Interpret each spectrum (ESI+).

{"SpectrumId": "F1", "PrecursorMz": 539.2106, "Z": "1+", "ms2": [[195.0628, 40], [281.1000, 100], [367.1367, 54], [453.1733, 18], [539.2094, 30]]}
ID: The ion is C24H36NaO12+. Confidence 1.00. It comes off at 9.0 min.
Assigned peaks: 539.2094 C24H36NaO12+ (precursor); 367.1367 C16H24NaO8+ (C8H12O4 lost); 281.1000 C12H18NaO6+; 195.0628 C8H12NaO4+

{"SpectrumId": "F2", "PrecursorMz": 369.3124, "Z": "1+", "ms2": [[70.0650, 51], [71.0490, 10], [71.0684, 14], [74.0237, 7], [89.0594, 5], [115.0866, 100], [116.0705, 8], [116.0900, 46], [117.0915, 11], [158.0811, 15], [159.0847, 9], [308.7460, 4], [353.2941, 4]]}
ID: The ion is C21H41N2O3+. Likely class: Carboxylic acids and derivatives. Confidence 0.95. It comes off at 9.0 min.
Assigned peaks: 158.0811 C7H12NO3+; 116.0705 C5H10NO2+; 115.0866 C5H11N2O+; 74.0237 C2H4NO2+; 71.0490 C4H7O+; 70.0650 C4H8N+

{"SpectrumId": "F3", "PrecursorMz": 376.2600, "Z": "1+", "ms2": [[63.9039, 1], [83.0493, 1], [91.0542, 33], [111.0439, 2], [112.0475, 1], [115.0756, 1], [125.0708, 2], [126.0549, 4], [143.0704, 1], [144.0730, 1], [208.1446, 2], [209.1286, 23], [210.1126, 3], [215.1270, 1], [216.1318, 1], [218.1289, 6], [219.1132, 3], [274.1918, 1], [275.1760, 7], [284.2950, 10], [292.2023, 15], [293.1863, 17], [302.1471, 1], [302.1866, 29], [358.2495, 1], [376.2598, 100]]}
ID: The ion is C21H34N3O3+. Confidence 0.96. It comes off at 8.9 min.
Assigned peaks: 376.2598 C21H34N3O3+ (precursor); 358.2495 C21H32N3O2+ (H2O lost); 302.1866 C17H24N3O2+ (C4H10O lost); 293.1863 C16H25N2O3+ (C5H9N lost); 292.2023 C16H26N3O2+ (C5H8O lost); 275.1760 C16H23N2O2+ (C5H11NO lost); 219.1132 C12H15N2O2+ (C9H19NO lost); 218.1289 C12H16N3O+ (C9H18O2 lost); 210.1126 C11H16NO3+ (C10H18N2 lost); 209.1286 C11H17N2O2+ (C10H17NO lost); 208.1446 C11H18N3O+ (C10H16O2 lost); 126.0549 C6H8NO2+; 125.0708 C6H9N2O+; 111.0439 C6H7O2+; 91.0542 C7H7+

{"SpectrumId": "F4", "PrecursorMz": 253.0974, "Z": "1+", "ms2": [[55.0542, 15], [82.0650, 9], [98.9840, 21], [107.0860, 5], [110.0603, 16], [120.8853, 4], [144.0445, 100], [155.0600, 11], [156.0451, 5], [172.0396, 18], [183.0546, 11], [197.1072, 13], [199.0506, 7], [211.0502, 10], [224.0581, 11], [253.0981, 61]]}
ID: C15H13N2O2+; most likely C15H12N2O2 as [M+H]+. No structure assigned. Confidence 0.74. It comes off at 8.9 min.
Assigned peaks: 253.0981 C15H13N2O2+ (precursor); 224.0581 C13H8N2O2+•; 211.0502 C12H7N2O2+ (C3H6 lost); 199.0506 C11H7N2O2+ (C4H6 lost); 197.1072 C13H13N2+ (C2O2 lost); 183.0546 C11H7N2O+ (C4H6O lost); 172.0396 C10H6NO2+ (C5H7N lost); 156.0451 C10H6NO+ (C5H7NO lost); 155.0600 C10H7N2+ (C5H6O2 lost); 144.0445 C9H6NO+ (C6H7NO lost); 110.0603 C6H8NO+ (C9H5NO lost); 82.0650 C5H8N+ (C10H5NO2 lost); 55.0542 C4H7+ (C11H6N2O2 lost)

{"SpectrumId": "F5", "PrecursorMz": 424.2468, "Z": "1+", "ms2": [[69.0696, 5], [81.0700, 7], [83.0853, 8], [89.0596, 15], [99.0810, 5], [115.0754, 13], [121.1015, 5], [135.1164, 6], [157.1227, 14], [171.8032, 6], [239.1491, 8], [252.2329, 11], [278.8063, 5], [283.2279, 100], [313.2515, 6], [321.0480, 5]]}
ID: Level 3: LPE 14:1 | C19H38NO7P | [M+H]+. It comes off at 9.0 min.
Assigned peaks: 283.2279 C17H31O3+ (C2H8NO4P lost); 252.2329 C16H30NO+ (C3H9O6P lost); 157.1227 C9H17O2+; 135.1164 C10H15+; 121.1015 C9H13+; 115.0754 C6H11O2+; 99.0810 C6H11O+; 89.0596 C4H9O2+; 83.0853 C6H11+; 81.0700 C6H9+; 69.0696 C5H9+

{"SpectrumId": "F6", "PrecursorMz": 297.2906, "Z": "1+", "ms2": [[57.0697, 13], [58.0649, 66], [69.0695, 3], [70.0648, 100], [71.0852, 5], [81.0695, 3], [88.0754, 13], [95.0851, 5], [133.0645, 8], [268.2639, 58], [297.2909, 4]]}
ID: The ion is C18H37N2O+. Confidence 1.00. It comes off at 8.8 min.
Assigned peaks: 297.2909 C18H37N2O+ (precursor); 268.2639 C17H34NO+ (CH3N lost); 95.0851 C7H11+; 88.0754 C4H10NO+; 71.0852 C5H11+; 70.0648 C4H8N+; 58.0649 C3H8N+; 57.0697 C4H9+

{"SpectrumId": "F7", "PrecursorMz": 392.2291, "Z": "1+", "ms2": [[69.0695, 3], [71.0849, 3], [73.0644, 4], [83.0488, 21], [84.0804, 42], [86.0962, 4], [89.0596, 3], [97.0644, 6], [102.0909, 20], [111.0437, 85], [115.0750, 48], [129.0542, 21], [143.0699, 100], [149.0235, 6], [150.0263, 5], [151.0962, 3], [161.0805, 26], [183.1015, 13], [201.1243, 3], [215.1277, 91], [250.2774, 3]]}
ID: The ion is C18H34NO8+. Confidence 1.00. It comes off at 8.9 min.
Assigned peaks: 215.1277 C11H19O4+ (C7H15NO4 lost); 183.1015 C10H15O3+; 161.0805 C7H13O4+; 149.0235 C8H5O3+; 143.0699 C7H11O3+; 129.0542 C6H9O3+; 115.0750 C6H11O2+; 111.0437 C6H7O2+; 97.0644 C6H9O+; 83.0488 C5H7O+

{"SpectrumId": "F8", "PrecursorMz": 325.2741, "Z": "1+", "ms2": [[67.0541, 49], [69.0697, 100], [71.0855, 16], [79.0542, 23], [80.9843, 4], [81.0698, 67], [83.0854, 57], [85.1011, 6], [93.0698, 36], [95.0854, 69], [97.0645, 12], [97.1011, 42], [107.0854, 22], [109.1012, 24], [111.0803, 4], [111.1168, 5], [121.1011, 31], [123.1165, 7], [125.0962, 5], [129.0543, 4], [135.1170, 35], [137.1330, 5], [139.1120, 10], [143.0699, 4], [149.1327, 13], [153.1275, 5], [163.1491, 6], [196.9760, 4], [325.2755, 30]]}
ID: The ion is C20H37O3+. Confidence 1.00. It comes off at 8.9 min.
Assigned peaks: 325.2755 C20H37O3+ (precursor); 153.1275 C10H17O+ (C10H20O2 lost); 149.1327 C11H17+ (C9H20O3 lost); 143.0699 C7H11O3+ (C13H26 lost); 139.1120 C9H15O+ (C11H22O2 lost); 137.1330 C10H17+ (C10H20O3 lost); 135.1170 C10H15+ (C10H22O3 lost); 129.0543 C6H9O3+ (C14H28 lost); 125.0962 C8H13O+; 123.1165 C9H15+; 121.1011 C9H13+; 111.1168 C8H15+; 111.0803 C7H11O+; 109.1012 C8H13+; 107.0854 C8H11+; 97.1011 C7H13+; 97.0645 C6H9O+; 95.0854 C7H11+; 93.0698 C7H9+; 85.1011 C6H13+; 83.0854 C6H11+; 81.0698 C6H9+; 79.0542 C6H7+; 71.0855 C5H11+; 69.0697 C5H9+; 67.0541 C5H7+

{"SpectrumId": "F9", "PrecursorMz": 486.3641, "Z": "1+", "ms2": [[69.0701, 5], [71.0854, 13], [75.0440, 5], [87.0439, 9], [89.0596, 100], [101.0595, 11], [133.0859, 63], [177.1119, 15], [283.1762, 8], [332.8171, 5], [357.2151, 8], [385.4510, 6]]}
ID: C23H52NO9+; most likely C23H48O9 as [M+NH4]+. No structure assigned. Likely class: Glycerolipids. Confidence 0.94. It comes off at 8.8 min.
Assigned peaks: 283.1762 C12H27O7+; 177.1119 C8H17O4+; 133.0859 C6H13O3+; 101.0595 C5H9O2+; 89.0596 C4H9O2+; 87.0439 C4H7O2+; 75.0440 C3H7O2+; 71.0854 C5H11+; 69.0701 C5H9+
Ranked candidates for C23H48O9 [M+NH4]+: CCCCC(CC)COCC(O)COCCOCCOCCOCCOCCOCCO (in silico), p=0.16; CCCCCCCCOCC(O)COCCOCCOCCOCCOCCOCCO (in silico), p=0.04; other, p=0.80

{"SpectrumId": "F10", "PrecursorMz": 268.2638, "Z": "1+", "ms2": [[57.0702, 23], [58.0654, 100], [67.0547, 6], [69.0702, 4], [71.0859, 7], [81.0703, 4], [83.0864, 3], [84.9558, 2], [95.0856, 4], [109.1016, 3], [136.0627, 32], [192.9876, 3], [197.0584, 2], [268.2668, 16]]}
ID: The ion is C17H34NO+. Confidence 1.00. Possibly an in-source product of F6. It comes off at 8.8 min.
Assigned peaks: 95.0856 C7H11+ (C10H23NO lost); 81.0703 C6H9+ (C11H25NO lost); 71.0859 C5H11+ (C12H23NO lost); 67.0547 C5H7+; 58.0654 C3H8N+; 57.0702 C4H9+

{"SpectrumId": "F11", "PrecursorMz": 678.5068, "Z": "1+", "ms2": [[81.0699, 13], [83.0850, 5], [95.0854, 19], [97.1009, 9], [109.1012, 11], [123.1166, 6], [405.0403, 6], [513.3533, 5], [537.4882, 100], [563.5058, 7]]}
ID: phosphatidylethanolamine; PE 31:0; C36H72NO8P; [M+H]+. It comes off at 8.8 min.
Assigned peaks: 537.4882 C34H65O4+ (C2H8NO4P lost); 513.3533 C25H54O8P+ (C11H19N lost); 123.1166 C9H15+; 109.1012 C8H13+; 97.1009 C7H13+; 95.0854 C7H11+; 83.0850 C6H11+; 81.0699 C6H9+

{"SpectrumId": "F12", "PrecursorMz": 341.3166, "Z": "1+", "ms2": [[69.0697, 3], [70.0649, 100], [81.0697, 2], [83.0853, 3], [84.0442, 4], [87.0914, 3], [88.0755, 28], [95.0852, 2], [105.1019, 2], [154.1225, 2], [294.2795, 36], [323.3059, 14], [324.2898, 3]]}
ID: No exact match. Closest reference: FA 16:1 amide of ornithine ([M+H]+ 369.3112), shifted by -27.9949 (-CO). So [M+H]+ of C20H40N2O2. The link is tentative. It comes off at 9.0 min.
Assigned peaks: 105.1019 C4H13N2O+; 95.0852 C7H11+; 88.0755 C4H10NO+; 87.0914 C4H11N2+; 83.0853 C6H11+; 81.0697 C6H9+; 70.0649 C4H8N+; 69.0697 C5H9+

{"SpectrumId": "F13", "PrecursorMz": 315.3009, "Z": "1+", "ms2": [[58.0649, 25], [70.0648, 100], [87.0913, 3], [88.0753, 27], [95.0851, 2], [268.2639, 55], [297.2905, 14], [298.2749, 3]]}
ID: C18H39N2O2+; most likely C18H38N2O2 as [M+H]+. No structure assigned. Confidence 0.99. It comes off at 8.8 min.
Assigned peaks: 297.2905 C18H37N2O+ (H2O lost); 268.2639 C17H34NO+ (CH5NO lost); 88.0753 C4H10NO+; 70.0648 C4H8N+; 58.0649 C3H8N+

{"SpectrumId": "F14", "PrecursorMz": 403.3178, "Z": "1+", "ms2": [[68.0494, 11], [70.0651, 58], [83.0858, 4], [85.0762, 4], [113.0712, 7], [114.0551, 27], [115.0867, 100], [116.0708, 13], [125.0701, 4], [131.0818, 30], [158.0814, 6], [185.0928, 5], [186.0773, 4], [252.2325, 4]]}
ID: C21H43N2O5+; most likely C21H42N2O5 as [M+H]+. No structure assigned. Confidence 0.94. It comes off at 8.9 min.
Assigned peaks: 185.0928 C8H13N2O3+; 158.0814 C7H12NO3+; 131.0818 C5H11N2O2+; 116.0708 C5H10NO2+; 115.0867 C5H11N2O+; 114.0551 C5H8NO2+; 113.0712 C5H9N2O+; 85.0762 C4H9N2+; 83.0858 C6H11+; 70.0651 C4H8N+; 68.0494 C4H6N+
Ranked candidates for C21H42N2O5 [M+H]+: CCCCCCCCCCCCCC(O)C(O)C(=O)NC(CCCN)C(=O)O (in silico), p=0.13; NCCCC(NC(=O)CC(O)CCCCCCCCCCCCCO)C(=O)O (in silico), p=0.07; other, p=0.80

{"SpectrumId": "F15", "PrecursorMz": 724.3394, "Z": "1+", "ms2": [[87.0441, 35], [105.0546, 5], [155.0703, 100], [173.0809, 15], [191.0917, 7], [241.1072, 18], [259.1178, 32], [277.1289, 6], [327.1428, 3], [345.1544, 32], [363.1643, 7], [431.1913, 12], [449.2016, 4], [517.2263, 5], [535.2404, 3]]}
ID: C32H54NO17+; most likely C32H50O17 as [M+NH4]+. No structure assigned. Confidence 1.00. It comes off at 8.8 min.
Assigned peaks: 517.2263 C24H37O12+; 449.2016 C20H33O11+; 431.1913 C20H31O10+; 363.1643 C16H27O9+; 345.1544 C16H25O8+; 277.1289 C12H21O7+; 259.1178 C12H19O6+; 241.1072 C12H17O5+; 191.0917 C8H15O5+; 173.0809 C8H13O4+; 155.0703 C8H11O3+; 105.0546 C4H9O3+; 87.0441 C4H7O2+
Ranked candidates for C32H50O17 [M+NH4]+: CC(O)CC(=O)OC(C)CC(=O)OC(C)CC(=O)OC(C)CC(=O)OC(C)CC(=O)OC(C)CC(=O)OC(C)CC(=O)OC(C)CC(=O)O (in silico), p=0.24; other, p=0.76

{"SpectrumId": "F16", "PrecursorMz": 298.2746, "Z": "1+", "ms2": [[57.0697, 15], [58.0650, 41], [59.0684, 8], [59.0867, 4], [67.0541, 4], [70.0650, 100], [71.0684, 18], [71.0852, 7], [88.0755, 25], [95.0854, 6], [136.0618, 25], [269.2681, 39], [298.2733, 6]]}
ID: The ion is C18H36NO2+. Confidence 0.99. It comes off at 8.9 min.
Assigned peaks: 298.2733 C18H36NO2+ (precursor); 95.0854 C7H11+; 88.0755 C4H10NO+; 71.0852 C5H11+; 70.0650 C4H8N+; 67.0541 C5H7+; 58.0650 C3H8N+; 57.0697 C4H9+

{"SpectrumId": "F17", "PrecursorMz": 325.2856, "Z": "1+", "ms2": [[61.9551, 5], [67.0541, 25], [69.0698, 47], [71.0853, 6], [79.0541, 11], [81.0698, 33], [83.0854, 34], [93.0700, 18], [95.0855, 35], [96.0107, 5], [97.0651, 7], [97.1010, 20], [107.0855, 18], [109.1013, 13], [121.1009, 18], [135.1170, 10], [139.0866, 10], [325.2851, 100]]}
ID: The ion is C19H37N2O2+. Confidence 0.94. It comes off at 9.0 min.
Assigned peaks: 325.2851 C19H37N2O2+ (precursor); 139.0866 C7H11N2O+ (C12H26O lost); 135.1170 C10H15+ (C9H22N2O2 lost); 121.1009 C9H13+; 109.1013 C8H13+; 107.0855 C8H11+; 97.1010 C7H13+; 97.0651 C6H9O+; 95.0855 C7H11+; 93.0700 C7H9+; 83.0854 C6H11+; 81.0698 C6H9+; 79.0541 C6H7+; 71.0853 C5H11+; 69.0698 C5H9+; 67.0541 C5H7+

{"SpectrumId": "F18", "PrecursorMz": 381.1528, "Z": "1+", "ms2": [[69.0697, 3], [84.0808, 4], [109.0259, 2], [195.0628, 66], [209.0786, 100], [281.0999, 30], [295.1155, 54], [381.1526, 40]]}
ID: C17H26NaO8+; most likely C17H26O8 as [M+Na]+. No structure assigned. Confidence 0.98. It comes off at 9.0 min.
Assigned peaks: 381.1526 C17H26NaO8+ (precursor); 295.1155 C13H20NaO6+ (C4H6O2 lost); 281.0999 C12H18NaO6+ (C5H8O2 lost); 209.0786 C9H14NaO4+ (C8H12O4 lost); 195.0628 C8H12NaO4+ (C9H14O4 lost)
Ranked candidates for C17H26O8 [M+Na]+: CC1CCC(=O)OC(C)CC(=O)OC(C)CC(=O)OC(C)CC(=O)O1 (in silico), p=0.15; CCC1CC(=O)OC(C)CC(=O)OC(C)CC(=O)OC(C)CC(=O)O1 (in silico), p=0.05; other, p=0.80

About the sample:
Organism or sample type: Burkholderia
Mass spectrometer: Orbitrap ID-X
Medium: M20
Method: Orbitrap ID-X LC-MS/MS
Extract: methanol pellet extraction
Study: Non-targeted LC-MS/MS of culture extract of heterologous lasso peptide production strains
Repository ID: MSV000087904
